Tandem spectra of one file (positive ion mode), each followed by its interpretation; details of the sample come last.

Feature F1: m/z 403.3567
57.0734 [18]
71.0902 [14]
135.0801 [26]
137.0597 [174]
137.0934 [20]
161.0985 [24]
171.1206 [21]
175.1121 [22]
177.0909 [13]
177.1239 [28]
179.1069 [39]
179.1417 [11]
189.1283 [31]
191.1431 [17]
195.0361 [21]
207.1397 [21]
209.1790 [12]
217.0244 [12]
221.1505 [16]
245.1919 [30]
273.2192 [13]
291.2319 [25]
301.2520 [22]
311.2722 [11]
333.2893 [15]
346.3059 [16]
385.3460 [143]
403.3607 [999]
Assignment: Composition C27H47O2+; not identified further. Estimated probability 0.97. tR 285 s.
Assigned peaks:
135.0801 C9H11O+
137.0597 C8H9O2+
175.1121 C12H15O+
177.0909 C11H13O2+
179.1069 C11H15O2+
189.1283 C13H17O+
191.1431 C13H19O+
207.1397 C13H19O2+ loss of C14H28
245.1919 C17H25O+ loss of C10H22O
291.2319 C19H31O2+ loss of C8H16
301.2520 C21H33O+ loss of C6H14O
385.3460 C27H45O+ loss of H2O
403.3607 C27H47O2+ precursor

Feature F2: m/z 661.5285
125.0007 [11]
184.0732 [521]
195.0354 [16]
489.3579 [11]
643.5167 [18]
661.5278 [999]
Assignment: Level 3: SM 31:1;O2 | C36H73N2O6P | [M+H]+. tR 278 s.
Assigned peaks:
184.0732 C5H15NO4P+
661.5278 C36H74N2O6P+ precursor

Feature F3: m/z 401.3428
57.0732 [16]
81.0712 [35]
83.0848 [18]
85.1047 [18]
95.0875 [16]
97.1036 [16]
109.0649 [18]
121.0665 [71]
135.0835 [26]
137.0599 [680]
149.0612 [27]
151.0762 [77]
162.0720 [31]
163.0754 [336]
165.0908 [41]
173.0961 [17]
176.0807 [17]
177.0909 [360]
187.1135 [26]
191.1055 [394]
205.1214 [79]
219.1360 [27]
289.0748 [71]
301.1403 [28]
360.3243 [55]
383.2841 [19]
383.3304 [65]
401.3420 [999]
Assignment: Composition C27H45O2+; not identified further. Estimated probability 0.99. tR 265 s.
Assigned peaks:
137.0599 C8H9O2+
151.0762 C9H11O2+
163.0754 C10H11O2+
165.0908 C10H13O2+
177.0909 C11H13O2+
205.1214 C13H17O2+ loss of C14H28
383.3304 C27H43O+ loss of H2O
401.3420 C27H45O2+ precursor

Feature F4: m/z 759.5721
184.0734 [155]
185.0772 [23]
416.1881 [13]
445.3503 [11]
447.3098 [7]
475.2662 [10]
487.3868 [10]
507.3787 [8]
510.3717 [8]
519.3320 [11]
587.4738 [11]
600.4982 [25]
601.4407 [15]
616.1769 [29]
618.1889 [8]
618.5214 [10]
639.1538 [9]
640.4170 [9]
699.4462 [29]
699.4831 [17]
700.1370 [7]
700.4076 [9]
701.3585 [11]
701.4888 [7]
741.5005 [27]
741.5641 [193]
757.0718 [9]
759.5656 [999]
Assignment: No confident match or formula. tR 276 s.

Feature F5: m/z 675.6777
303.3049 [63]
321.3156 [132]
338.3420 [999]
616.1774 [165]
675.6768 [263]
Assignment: Composition C44H87N2O2+; not identified further. Class: Fatty Acyls. Estimated probability 0.98. tR 266 s.
Assigned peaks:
303.3049 C22H39+
321.3156 C22H41O+
338.3420 C22H44NO+
675.6768 C44H87N2O2+ precursor

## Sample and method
Organism or sample type: Homo sapiens
Method: QTOF positive mode
Material: white subcutaneous adipose tissue
Title: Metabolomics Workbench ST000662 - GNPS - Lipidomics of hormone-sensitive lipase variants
Tags: Metabolomics Workbench, ST000662, MS analysis
